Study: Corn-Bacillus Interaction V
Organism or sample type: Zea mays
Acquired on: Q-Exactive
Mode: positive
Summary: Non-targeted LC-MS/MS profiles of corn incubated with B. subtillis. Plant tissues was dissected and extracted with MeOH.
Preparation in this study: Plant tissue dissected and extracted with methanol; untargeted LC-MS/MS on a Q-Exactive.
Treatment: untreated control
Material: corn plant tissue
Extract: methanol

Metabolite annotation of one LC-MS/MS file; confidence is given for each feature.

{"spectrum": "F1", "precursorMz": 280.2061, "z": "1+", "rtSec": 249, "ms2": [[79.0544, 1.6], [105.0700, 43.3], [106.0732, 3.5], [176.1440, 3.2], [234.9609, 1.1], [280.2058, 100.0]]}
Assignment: Ion formula C20H26N+; adduct and structure open.
Assigned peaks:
  280.2058 C20H26N+ (precursor)
  176.1440 C12H18N+ (C8H8 lost)
  105.0700 C8H9+ (C12H17N lost)

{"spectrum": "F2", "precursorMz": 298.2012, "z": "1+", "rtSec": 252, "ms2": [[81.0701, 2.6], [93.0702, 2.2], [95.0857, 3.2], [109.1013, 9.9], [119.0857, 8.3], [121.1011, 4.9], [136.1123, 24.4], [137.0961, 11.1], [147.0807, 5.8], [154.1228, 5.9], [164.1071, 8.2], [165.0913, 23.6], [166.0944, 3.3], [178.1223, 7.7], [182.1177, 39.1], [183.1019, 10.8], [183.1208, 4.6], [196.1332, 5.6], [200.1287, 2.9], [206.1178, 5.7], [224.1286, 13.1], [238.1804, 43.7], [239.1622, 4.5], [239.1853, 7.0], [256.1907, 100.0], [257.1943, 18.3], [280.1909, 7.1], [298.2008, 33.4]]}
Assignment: Ion formula probably C16H28NO4+.
Assigned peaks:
  298.2008 C16H28NO4+ (precursor)
  280.1909 C16H26NO3+ (H2O lost)
  256.1907 C14H26NO3+ (C2H2O lost)
  238.1804 C14H24NO2+ (C2H4O2 lost)
  224.1286 C12H18NO3+ (C4H10O lost)
  196.1332 C11H18NO2+ (C5H10O2 lost)
  183.1019 C10H15O3+ (C6H13NO lost)
  182.1177 C10H16NO2+ (C6H12O2 lost)
  178.1223 C11H16NO+ (C5H12O3 lost)
  165.0913 C10H13O2+ (C6H15NO2 lost)
  164.1071 C10H14NO+ (C6H14O3 lost)
  154.1228 C9H16NO+ (C7H12O3 lost)
  147.0807 C10H11O+ (C6H17NO3 lost)
  137.0961 C9H13O+ (C7H15NO3 lost)
  136.1123 C9H14N+ (C7H14O4 lost)
  121.1011 C9H13+ (C7H15NO4 lost)
  119.0857 C9H11+ (C7H17NO4 lost)
  109.1013 C8H13+ (C8H15NO4 lost)

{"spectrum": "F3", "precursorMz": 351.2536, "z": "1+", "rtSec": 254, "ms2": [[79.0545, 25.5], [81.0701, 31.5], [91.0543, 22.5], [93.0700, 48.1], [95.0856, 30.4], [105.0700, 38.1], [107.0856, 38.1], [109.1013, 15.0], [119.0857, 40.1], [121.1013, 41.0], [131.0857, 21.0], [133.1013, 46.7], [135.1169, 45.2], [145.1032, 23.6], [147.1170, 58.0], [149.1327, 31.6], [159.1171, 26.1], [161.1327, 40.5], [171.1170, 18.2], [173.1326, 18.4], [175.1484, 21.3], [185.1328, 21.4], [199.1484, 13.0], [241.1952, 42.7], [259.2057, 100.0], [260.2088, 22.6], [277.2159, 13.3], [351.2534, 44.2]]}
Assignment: Ion formula C21H35O4+; adduct and structure open.
Assigned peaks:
  351.2534 C21H35O4+ (precursor)
  277.2159 C18H29O2+ (C3H6O2 lost)
  259.2057 C18H27O+ (C3H8O3 lost)
  241.1952 C18H25+ (C3H10O4 lost)
  185.1328 C14H17+ (C7H18O4 lost)
  175.1484 C13H19+ (C8H16O4 lost)
  173.1326 C13H17+ (C8H18O4 lost)
  171.1170 C13H15+ (C8H20O4 lost)
  161.1327 C12H17+ (C9H18O4 lost)
  159.1171 C12H15+ (C9H20O4 lost)
  149.1327 C11H17+
  147.1170 C11H15+
  135.1169 C10H15+
  133.1013 C10H13+
  131.0857 C10H11+
  121.1013 C9H13+
  119.0857 C9H11+
  109.1013 C8H13+
  107.0856 C8H11+
  105.0700 C8H9+
  95.0856 C7H11+
  93.0700 C7H9+
  91.0543 C7H7+
  81.0701 C6H9+
  79.0545 C6H7+

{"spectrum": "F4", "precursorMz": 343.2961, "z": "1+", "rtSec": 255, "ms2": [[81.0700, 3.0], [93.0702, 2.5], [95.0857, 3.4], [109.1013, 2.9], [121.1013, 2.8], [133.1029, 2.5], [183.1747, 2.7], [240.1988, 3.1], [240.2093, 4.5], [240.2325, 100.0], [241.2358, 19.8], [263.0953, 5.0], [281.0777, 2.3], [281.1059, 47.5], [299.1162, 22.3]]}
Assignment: Ion formula C19H39N2O3+; adduct and structure open.
Assigned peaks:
  240.2325 C15H30NO+ (C4H9NO2 lost)

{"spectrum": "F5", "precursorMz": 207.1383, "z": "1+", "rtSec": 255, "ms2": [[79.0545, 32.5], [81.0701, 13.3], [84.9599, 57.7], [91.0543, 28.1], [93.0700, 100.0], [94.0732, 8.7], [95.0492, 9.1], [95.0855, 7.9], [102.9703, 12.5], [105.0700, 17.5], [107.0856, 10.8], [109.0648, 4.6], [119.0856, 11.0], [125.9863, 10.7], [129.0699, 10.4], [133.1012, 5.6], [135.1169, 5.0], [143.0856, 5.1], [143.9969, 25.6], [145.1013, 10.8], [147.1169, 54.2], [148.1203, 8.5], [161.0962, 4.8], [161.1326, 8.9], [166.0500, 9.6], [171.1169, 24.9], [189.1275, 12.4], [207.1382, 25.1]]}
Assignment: Ion formula C13H19O2+; adduct and structure open.
Assigned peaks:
  207.1382 C13H19O2+ (precursor)
  189.1275 C13H17O+ (H2O lost)
  171.1169 C13H15+ (2 H2O lost)
  161.1326 C12H17+ (CH2O2 lost)
  161.0962 C11H13O+ (C2H6O lost)
  147.1169 C11H15+ (C2H4O2 lost)
  145.1013 C11H13+ (C2H6O2 lost)
  143.0856 C11H11+ (C2H8O2 lost)
  135.1169 C10H15+ (C3H4O2 lost)
  133.1012 C10H13+ (C3H6O2 lost)
  129.0699 C10H9+ (C3H10O2 lost)
  119.0856 C9H11+ (C4H8O2 lost)
  109.0648 C7H9O+ (C6H10O lost)
  107.0856 C8H11+ (C5H8O2 lost)
  105.0700 C8H9+ (C5H10O2 lost)
  95.0855 C7H11+ (C6H8O2 lost)
  95.0492 C6H7O+ (C7H12O lost)
  93.0700 C7H9+ (C6H10O2 lost)
  91.0543 C7H7+ (C6H12O2 lost)
  81.0701 C6H9+ (C7H10O2 lost)
  79.0545 C6H7+ (C7H12O2 lost)

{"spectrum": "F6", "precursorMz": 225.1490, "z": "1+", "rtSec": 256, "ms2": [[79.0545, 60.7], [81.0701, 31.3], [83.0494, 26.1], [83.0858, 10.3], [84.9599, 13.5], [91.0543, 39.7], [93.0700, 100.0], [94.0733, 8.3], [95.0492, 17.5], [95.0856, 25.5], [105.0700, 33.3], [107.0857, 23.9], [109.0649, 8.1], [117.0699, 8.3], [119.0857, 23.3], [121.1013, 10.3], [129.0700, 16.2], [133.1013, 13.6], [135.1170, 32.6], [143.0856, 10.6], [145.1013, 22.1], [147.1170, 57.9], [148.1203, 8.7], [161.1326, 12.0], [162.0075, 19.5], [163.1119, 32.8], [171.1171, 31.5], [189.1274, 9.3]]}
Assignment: Level 3: related to the [M+H-H2O]+ ion of Brassylic acid, O=C(O)CCCCCCCCCCCC(=O)O, with -H2 (-2.0157 Da). 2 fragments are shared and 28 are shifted. Ion formula C13H21O3+. The scaffold is a hypothesis.
Assigned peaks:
  189.1274 C13H17O+ (2 H2O lost)
  171.1171 C13H15+ (3 H2O lost)
  161.1326 C12H17+ (CH2O2 + H2O lost)
  147.1170 C11H15+ (C2H6O3 lost)
  145.1013 C11H13+ (C2H8O3 lost)
  143.0856 C11H11+ (C2H10O3 lost)
  135.1170 C10H15+ (C3H6O3 lost)
  133.1013 C10H13+ (C3H8O3 lost)
  129.0700 C10H9+ (C3H12O3 lost)
  121.1013 C9H13+ (C4H8O3 lost)
  119.0857 C9H11+ (C4H10O3 lost)
  117.0699 C9H9+ (C4H12O3 lost)
  109.0649 C7H9O+ (C6H12O2 lost)
  107.0857 C8H11+ (C5H10O3 lost)
  105.0700 C8H9+ (C5H12O3 lost)
  95.0856 C7H11+ (C6H10O3 lost)
  95.0492 C6H7O+ (C7H14O2 lost)
  93.0700 C7H9+ (C6H12O3 lost)
  91.0543 C7H7+ (C6H14O3 lost)
  83.0858 C6H11+ (C7H10O3 lost)
  83.0494 C5H7O+ (C8H14O2 lost)
  81.0701 C6H9+ (C7H12O3 lost)
  79.0545 C6H7+ (C7H14O3 lost)

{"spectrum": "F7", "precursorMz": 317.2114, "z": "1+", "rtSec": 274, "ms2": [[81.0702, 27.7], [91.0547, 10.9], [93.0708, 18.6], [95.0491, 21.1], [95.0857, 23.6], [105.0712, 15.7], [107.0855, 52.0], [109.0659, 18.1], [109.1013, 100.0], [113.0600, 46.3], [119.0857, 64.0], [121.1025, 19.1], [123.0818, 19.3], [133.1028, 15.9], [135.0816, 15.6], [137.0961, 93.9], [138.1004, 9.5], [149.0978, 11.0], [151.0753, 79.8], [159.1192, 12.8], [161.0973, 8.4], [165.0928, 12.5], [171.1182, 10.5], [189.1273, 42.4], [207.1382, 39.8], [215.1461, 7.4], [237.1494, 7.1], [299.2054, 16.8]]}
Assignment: Unassigned.

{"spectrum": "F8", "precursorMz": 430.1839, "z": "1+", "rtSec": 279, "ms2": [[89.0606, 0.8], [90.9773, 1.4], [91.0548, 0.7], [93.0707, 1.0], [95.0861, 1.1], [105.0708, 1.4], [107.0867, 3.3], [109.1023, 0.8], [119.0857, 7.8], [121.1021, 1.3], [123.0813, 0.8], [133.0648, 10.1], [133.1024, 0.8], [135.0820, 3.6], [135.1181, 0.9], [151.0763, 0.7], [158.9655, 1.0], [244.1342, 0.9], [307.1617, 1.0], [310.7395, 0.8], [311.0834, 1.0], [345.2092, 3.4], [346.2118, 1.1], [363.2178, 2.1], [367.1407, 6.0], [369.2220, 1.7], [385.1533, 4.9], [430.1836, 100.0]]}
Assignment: Ion formula C21H29NNaO7+; adduct and structure open. This ion alone may not settle the call.
Assigned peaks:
  430.1836 C21H29NNaO7+ (precursor)
  244.1342 C15H18NO2+ (C6H11NaO5 lost)
  151.0763 C9H11O2+
  133.0648 C9H9O+
  123.0813 C8H11O+
  121.1021 C9H13+
  119.0857 C9H11+
  105.0708 C8H9+
  95.0861 C7H11+
  93.0707 C7H9+
  91.0548 C7H7+
  89.0606 C4H9O2+

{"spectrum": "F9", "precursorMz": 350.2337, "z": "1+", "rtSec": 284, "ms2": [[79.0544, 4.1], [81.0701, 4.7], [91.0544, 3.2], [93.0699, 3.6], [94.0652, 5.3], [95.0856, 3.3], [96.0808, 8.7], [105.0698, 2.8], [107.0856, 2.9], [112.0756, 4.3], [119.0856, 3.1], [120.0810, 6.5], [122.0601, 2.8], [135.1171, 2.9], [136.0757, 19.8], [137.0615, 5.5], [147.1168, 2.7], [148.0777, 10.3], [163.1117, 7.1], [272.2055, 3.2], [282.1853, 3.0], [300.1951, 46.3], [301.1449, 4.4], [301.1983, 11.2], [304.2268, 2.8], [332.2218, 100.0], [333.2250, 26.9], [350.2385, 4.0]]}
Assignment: Ion formula C20H32NO4+; adduct and structure open.
Assigned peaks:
  332.2218 C20H30NO3+ (H2O lost)
  300.1951 C19H26NO2+ (CH6O2 lost)
  163.1117 C11H15O+ (C9H17NO3 lost)
  136.0757 C8H10NO+
  120.0810 C8H10N+
  112.0756 C6H10NO+
  96.0808 C6H10N+
  94.0652 C6H8N+
  81.0701 C6H9+
  79.0544 C6H7+

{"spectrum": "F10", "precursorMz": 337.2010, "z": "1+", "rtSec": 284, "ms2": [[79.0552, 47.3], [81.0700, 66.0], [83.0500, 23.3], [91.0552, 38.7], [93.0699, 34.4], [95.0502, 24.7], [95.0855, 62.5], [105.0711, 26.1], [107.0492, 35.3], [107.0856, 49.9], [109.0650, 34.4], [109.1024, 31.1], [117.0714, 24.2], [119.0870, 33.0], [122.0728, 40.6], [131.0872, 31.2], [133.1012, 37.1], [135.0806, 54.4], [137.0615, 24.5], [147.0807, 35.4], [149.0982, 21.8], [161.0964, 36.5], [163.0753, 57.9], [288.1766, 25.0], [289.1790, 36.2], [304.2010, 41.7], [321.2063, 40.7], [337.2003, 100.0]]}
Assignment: Ion formula C19H29O5+; adduct and structure open.
Assigned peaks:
  337.2003 C19H29O5+ (precursor)
  289.1790 C18H25O3+ (CH4O2 lost)
  163.0753 C10H11O2+ (C9H18O3 lost)
  161.0964 C11H13O+ (C8H16O4 lost)
  147.0807 C10H11O+ (C9H18O4 lost)
  135.0806 C9H11O+
  133.1012 C10H13+
  122.0728 C8H10O+•
  109.0650 C7H9O+
  107.0856 C8H11+
  107.0492 C7H7O+
  95.0855 C7H11+
  95.0502 C6H7O+
  93.0699 C7H9+
  91.0552 C7H7+
  83.0500 C5H7O+
  81.0700 C6H9+
  79.0552 C6H7+

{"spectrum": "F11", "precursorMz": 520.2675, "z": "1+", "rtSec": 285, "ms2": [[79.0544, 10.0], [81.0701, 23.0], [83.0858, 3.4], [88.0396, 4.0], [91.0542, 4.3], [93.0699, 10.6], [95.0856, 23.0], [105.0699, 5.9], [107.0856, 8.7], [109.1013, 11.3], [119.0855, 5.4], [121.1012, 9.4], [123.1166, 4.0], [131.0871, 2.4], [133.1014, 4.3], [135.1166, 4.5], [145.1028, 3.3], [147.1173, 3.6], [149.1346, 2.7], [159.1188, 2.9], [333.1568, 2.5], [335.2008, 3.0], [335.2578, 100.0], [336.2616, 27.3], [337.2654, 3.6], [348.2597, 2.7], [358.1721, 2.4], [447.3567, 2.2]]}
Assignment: Ion formula C24H43NO9P+; adduct and structure open. Likely class: Glycerophospholipids.
Assigned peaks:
  335.2578 C21H35O3+ (C3H8NO6P lost)
  135.1166 C10H15+
  133.1014 C10H13+
  121.1012 C9H13+
  119.0855 C9H11+
  109.1013 C8H13+
  107.0856 C8H11+
  105.0699 C8H9+
  95.0856 C7H11+
  93.0699 C7H9+
  91.0542 C7H7+
  88.0396 C3H6NO2+
  81.0701 C6H9+
  79.0544 C6H7+

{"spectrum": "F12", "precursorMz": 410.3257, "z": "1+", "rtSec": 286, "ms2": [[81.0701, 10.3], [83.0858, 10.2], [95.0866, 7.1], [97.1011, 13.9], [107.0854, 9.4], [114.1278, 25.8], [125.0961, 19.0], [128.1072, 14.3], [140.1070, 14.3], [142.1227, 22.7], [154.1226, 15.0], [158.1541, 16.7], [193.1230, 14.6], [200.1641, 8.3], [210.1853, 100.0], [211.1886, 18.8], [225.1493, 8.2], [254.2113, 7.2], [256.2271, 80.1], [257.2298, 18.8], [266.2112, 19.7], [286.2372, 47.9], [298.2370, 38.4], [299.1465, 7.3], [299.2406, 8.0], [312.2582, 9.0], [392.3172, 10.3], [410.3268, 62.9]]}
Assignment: Ion formula C24H44NO4+; adduct and structure open.
Assigned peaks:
  410.3268 C24H44NO4+ (precursor)
  392.3172 C24H42NO3+ (H2O lost)
  298.2370 C17H32NO3+ (C7H12O lost)
  286.2372 C16H32NO3+ (C8H12O lost)
  266.2112 C16H28NO2+ (C8H16O2 lost)
  256.2271 C15H30NO2+ (C9H14O2 lost)
  254.2113 C15H28NO2+ (C9H16O2 lost)
  225.1493 C13H21O3+ (C11H23NO lost)
  210.1853 C13H24NO+
  200.1641 C11H22NO2+
  193.1230 C12H17O2+
  158.1541 C9H20NO+
  154.1226 C9H16NO+
  142.1227 C8H16NO+
  140.1070 C8H14NO+
  128.1072 C7H14NO+
  125.0961 C8H13O+
  114.1278 C7H16N+
  107.0854 C8H11+
  97.1011 C7H13+
  95.0866 C7H11+
  83.0858 C6H11+
  81.0701 C6H9+

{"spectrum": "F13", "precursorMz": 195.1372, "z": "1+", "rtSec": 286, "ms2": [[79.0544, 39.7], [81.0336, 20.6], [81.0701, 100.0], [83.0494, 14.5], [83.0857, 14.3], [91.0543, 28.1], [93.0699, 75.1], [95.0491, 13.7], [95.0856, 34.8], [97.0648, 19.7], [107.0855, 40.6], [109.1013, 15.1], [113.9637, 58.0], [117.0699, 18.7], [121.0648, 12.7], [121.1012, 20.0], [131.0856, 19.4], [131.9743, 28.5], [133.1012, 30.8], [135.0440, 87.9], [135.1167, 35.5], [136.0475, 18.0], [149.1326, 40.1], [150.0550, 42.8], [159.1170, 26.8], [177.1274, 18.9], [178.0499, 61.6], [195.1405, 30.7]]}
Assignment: Ion formula C12H19O2+; adduct and structure open. Possibly formed in the source.
Assigned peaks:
  177.1274 C12H17O+ (H2O lost)
  159.1170 C12H15+ (2 H2O lost)
  149.1326 C11H17+ (CH2O2 lost)
  135.1167 C10H15+ (C2H4O2 lost)
  133.1012 C10H13+ (C2H6O2 lost)
  131.0856 C10H11+ (C2H8O2 lost)
  121.1012 C9H13+ (C3H6O2 lost)
  121.0648 C8H9O+ (C4H10O lost)
  117.0699 C9H9+ (C3H10O2 lost)
  109.1013 C8H13+ (C4H6O2 lost)
  107.0855 C8H11+ (C4H8O2 lost)
  97.0648 C6H9O+ (C6H10O lost)
  95.0856 C7H11+ (C5H8O2 lost)
  95.0491 C6H7O+ (C6H12O lost)
  93.0699 C7H9+ (C5H10O2 lost)
  91.0543 C7H7+ (C5H12O2 lost)
  83.0857 C6H11+ (C6H8O2 lost)
  83.0494 C5H7O+ (C7H12O lost)
  81.0701 C6H9+ (C6H10O2 lost)
  81.0336 C5H5O+ (C7H14O lost)
  79.0544 C6H7+ (C6H12O2 lost)

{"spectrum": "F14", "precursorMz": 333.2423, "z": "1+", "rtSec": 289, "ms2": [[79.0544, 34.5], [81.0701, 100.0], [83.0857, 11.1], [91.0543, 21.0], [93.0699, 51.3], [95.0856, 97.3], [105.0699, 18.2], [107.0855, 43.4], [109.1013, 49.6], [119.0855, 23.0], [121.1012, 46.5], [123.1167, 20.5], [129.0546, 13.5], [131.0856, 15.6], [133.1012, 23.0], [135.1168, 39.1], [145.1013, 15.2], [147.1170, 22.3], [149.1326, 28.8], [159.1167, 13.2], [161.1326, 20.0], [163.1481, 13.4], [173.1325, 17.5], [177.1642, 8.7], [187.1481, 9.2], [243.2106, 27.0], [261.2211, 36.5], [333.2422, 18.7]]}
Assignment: Ion formula C21H33O3+; adduct and structure open.
Assigned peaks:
  333.2422 C21H33O3+ (precursor)
  261.2211 C18H29O+ (C3H4O2 lost)
  243.2106 C18H27+ (C3H6O3 lost)
  187.1481 C14H19+ (C7H14O3 lost)
  177.1642 C13H21+ (C8H12O3 lost)
  173.1325 C13H17+ (C8H16O3 lost)
  163.1481 C12H19+ (C9H14O3 lost)
  161.1326 C12H17+ (C9H16O3 lost)
  159.1167 C12H15+ (C9H18O3 lost)
  149.1326 C11H17+ (C10H16O3 lost)
  147.1170 C11H15+ (C10H18O3 lost)
  145.1013 C11H13+ (C10H20O3 lost)
  135.1168 C10H15+ (C11H18O3 lost)
  133.1012 C10H13+
  131.0856 C10H11+
  129.0546 C6H9O3+
  123.1167 C9H15+
  121.1012 C9H13+
  119.0855 C9H11+
  109.1013 C8H13+
  107.0855 C8H11+
  105.0699 C8H9+
  95.0856 C7H11+
  93.0699 C7H9+
  91.0543 C7H7+
  83.0857 C6H11+
  81.0701 C6H9+
  79.0544 C6H7+

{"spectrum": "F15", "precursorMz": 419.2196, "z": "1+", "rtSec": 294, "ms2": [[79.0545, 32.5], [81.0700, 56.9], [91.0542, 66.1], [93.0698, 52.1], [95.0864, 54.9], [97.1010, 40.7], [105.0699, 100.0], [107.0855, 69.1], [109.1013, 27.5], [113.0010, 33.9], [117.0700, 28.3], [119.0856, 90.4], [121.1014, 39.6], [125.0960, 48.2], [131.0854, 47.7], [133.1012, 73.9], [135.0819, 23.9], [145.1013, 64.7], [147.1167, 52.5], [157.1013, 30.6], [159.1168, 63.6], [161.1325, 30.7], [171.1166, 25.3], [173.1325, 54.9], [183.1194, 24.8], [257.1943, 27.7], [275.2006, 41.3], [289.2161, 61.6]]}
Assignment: Formula C22H36O5 ([M+K]+), rings plus double bonds: 5. No structure assigned.
Assigned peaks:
  289.2161 C19H29O2+ (C3H7KO3 lost)
  275.2006 C18H27O2+ (C4H9KO3 lost)
  173.1325 C13H17+
  171.1166 C13H15+
  161.1325 C12H17+
  159.1168 C12H15+
  157.1013 C12H13+
  147.1167 C11H15+
  145.1013 C11H13+
  133.1012 C10H13+
  131.0854 C10H11+
  125.0960 C8H13O+
  121.1014 C9H13+
  119.0856 C9H11+
  117.0700 C9H9+
  113.0010 C3H6KO2+
  109.1013 C8H13+
  107.0855 C8H11+
  105.0699 C8H9+
  97.1010 C7H13+
  95.0864 C7H11+
  93.0698 C7H9+
  91.0542 C7H7+
  81.0700 C6H9+
  79.0545 C6H7+

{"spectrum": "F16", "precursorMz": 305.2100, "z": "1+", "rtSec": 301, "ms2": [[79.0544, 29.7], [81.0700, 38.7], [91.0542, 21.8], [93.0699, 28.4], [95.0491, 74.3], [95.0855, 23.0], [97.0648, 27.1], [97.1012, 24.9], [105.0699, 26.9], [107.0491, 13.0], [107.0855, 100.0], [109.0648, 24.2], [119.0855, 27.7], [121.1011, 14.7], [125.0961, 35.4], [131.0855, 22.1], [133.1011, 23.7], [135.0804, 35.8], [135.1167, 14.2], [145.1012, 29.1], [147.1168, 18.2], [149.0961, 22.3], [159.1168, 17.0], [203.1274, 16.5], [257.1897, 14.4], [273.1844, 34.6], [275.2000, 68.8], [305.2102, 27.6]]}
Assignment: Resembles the [M+H-2H2O]+ spectrum of FA 18:2;O3 (m/z 293.2111); the precursor differs by +C. 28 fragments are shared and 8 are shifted. Ion formula C19H29O3+. The scaffold is a hypothesis.
Assigned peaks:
  305.2102 C19H29O3+ (precursor)
  275.2000 C18H27O2+ (CH2O lost)
  257.1897 C18H25O+ (CH4O2 lost)
  159.1168 C12H15+ (C7H14O3 lost)
  149.0961 C10H13O+ (C9H16O2 lost)
  147.1168 C11H15+ (C8H14O3 lost)
  145.1012 C11H13+ (C8H16O3 lost)
  135.1167 C10H15+ (C9H14O3 lost)
  135.0804 C9H11O+ (C10H18O2 lost)
  133.1011 C10H13+ (C9H16O3 lost)
  131.0855 C10H11+ (C9H18O3 lost)
  125.0961 C8H13O+ (C11H16O2 lost)
  121.1011 C9H13+ (C10H16O3 lost)
  119.0855 C9H11+ (C10H18O3 lost)
  109.0648 C7H9O+ (C12H20O2 lost)
  107.0855 C8H11+ (C11H18O3 lost)
  107.0491 C7H7O+ (C12H22O2 lost)
  105.0699 C8H9+
  97.1012 C7H13+
  97.0648 C6H9O+
  95.0855 C7H11+
  95.0491 C6H7O+
  93.0699 C7H9+
  91.0542 C7H7+
  81.0700 C6H9+
  79.0544 C6H7+

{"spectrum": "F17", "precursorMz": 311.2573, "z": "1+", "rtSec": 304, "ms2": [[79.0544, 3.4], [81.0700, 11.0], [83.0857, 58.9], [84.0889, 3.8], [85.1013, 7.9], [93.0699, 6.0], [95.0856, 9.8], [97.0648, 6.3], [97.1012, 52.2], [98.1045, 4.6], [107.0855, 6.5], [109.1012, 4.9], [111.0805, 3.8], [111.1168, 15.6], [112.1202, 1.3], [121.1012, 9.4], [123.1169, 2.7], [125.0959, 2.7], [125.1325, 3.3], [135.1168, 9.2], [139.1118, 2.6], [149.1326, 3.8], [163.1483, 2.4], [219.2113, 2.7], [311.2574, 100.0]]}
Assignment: Ion formula C19H35O3+; adduct and structure open.
Assigned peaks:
  311.2574 C19H35O3+ (precursor)
  219.2113 C16H27+ (C3H8O3 lost)
  163.1483 C12H19+ (C7H16O3 lost)
  149.1326 C11H17+ (C8H18O3 lost)
  139.1118 C9H15O+ (C10H20O2 lost)
  135.1168 C10H15+ (C9H20O3 lost)
  125.1325 C9H17+ (C10H18O3 lost)
  125.0959 C8H13O+ (C11H22O2 lost)
  123.1169 C9H15+ (C10H20O3 lost)
  121.1012 C9H13+ (C10H22O3 lost)
  111.1168 C8H15+
  111.0805 C7H11O+
  109.1012 C8H13+
  107.0855 C8H11+
  97.1012 C7H13+
  97.0648 C6H9O+
  95.0856 C7H11+
  93.0699 C7H9+
  85.1013 C6H13+
  83.0857 C6H11+
  81.0700 C6H9+
  79.0544 C6H7+

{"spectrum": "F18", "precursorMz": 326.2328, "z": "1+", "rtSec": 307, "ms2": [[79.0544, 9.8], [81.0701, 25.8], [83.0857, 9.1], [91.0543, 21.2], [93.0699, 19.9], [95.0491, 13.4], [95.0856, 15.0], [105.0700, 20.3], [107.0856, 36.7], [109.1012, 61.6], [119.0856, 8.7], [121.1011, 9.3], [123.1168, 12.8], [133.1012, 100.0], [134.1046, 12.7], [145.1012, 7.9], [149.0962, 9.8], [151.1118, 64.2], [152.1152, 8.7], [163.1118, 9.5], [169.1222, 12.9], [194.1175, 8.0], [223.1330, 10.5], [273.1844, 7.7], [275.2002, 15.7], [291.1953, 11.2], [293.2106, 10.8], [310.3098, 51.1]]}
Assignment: Ion C18H32NO4+, likely [M+NH4]+ of C18H28O4; structure open.
Assigned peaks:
  291.1953 C18H27O3+ (H2O + NH3 lost)
  273.1844 C18H25O2+ (2 H2O + NH3 lost)
  223.1330 C13H19O3+ (C5H13NO lost)
  194.1175 C11H16NO2+ (C7H16O2 lost)
  169.1222 C10H17O2+ (C8H15NO2 lost)
  163.1118 C11H15O+ (C7H17NO3 lost)
  151.1118 C10H15O+ (C8H17NO3 lost)
  149.0962 C10H13O+ (C8H19NO3 lost)
  145.1012 C11H13+ (C7H19NO4 lost)
  133.1012 C10H13+ (C8H19NO4 lost)
  123.1168 C9H15+
  121.1011 C9H13+
  119.0856 C9H11+
  109.1012 C8H13+
  107.0856 C8H11+
  105.0700 C8H9+
  95.0856 C7H11+
  95.0491 C6H7O+
  93.0699 C7H9+
  91.0543 C7H7+
  83.0857 C6H11+
  81.0701 C6H9+
  79.0544 C6H7+

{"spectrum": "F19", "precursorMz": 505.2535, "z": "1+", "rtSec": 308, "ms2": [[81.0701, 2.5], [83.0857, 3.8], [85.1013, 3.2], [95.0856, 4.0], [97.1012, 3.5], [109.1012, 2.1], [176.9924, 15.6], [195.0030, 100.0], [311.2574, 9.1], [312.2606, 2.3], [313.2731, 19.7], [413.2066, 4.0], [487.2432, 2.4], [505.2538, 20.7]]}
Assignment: Ion C22H43NaO9P+, likely [M+Na]+ of C22H43O9P; structure open.
Assigned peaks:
  505.2538 C22H43NaO9P+ (precursor)
  313.2731 C19H37O3+ (C3H6NaO6P lost)
  195.0030 C3H9NaO6P+
  176.9924 C3H7NaO5P+

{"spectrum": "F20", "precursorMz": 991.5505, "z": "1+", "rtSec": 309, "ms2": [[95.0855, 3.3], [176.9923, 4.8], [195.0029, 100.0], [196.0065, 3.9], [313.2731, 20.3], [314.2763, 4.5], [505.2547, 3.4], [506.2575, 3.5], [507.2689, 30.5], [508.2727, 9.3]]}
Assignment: Ion formula C44H90NaO18P2+; adduct and structure open.
Assigned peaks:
  313.2731 C19H37O3+
  195.0029 C3H9NaO6P+
  176.9923 C3H7NaO5P+

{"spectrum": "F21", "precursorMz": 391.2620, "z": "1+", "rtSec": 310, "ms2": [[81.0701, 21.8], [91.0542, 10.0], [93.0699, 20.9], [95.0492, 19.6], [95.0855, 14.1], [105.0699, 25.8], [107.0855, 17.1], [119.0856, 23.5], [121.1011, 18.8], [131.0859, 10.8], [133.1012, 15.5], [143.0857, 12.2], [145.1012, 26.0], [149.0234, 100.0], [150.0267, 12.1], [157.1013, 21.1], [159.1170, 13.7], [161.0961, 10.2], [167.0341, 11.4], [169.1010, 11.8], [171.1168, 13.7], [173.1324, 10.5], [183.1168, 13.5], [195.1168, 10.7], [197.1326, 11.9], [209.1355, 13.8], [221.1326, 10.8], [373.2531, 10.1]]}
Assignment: Formula C19H38N2O4S ([M+H]+), rings plus double bonds: 2. No structure assigned.
Assigned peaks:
  373.2531 C19H37N2O3S+ (H2O lost)
  221.1326 C9H21N2O2S+ (C10H18O2 lost)
  209.1355 C13H21S+ (C6H18N2O4 lost)
  197.1326 C15H17+ (C4H22N2O4S lost)
  183.1168 C14H15+
  173.1324 C13H17+
  171.1168 C13H15+
  169.1010 C13H13+
  167.0341 C8H7O4+
  161.0961 C11H13O+
  159.1170 C12H15+
  157.1013 C12H13+
  149.0234 C8H5O3+
  145.1012 C11H13+
  143.0857 C11H11+
  133.1012 C10H13+
  131.0859 C10H11+
  121.1011 C9H13+
  119.0856 C9H11+
  107.0855 C8H11+
  105.0699 C8H9+
  95.0855 C7H11+
  95.0492 C6H7O+
  93.0699 C7H9+
  91.0542 C7H7+
  81.0701 C6H9+

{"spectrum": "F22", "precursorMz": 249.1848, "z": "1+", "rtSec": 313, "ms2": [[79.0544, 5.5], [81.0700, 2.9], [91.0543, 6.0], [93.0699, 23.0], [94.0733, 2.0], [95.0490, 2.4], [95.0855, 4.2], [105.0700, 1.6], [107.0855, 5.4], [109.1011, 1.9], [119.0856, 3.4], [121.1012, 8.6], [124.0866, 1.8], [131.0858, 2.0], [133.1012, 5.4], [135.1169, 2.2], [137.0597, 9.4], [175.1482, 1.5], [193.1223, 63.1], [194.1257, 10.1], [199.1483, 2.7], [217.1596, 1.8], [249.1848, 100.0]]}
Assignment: Ion C16H25O2+, likely [M+H]+ of C16H24O2; structure open.
Assigned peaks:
  249.1848 C16H25O2+ (precursor)
  199.1483 C15H19+ (CH6O2 lost)
  193.1223 C12H17O2+ (C4H8 lost)
  137.0597 C8H9O2+ (C8H16 lost)
  133.1012 C10H13+ (C6H12O2 lost)
  121.1012 C9H13+ (C7H12O2 lost)
  119.0856 C9H11+ (C7H14O2 lost)
  107.0855 C8H11+ (C8H14O2 lost)
  95.0855 C7H11+ (C9H14O2 lost)
  93.0699 C7H9+ (C9H16O2 lost)
  91.0543 C7H7+ (C9H18O2 lost)
  81.0700 C6H9+ (C10H16O2 lost)
  79.0544 C6H7+ (C10H18O2 lost)
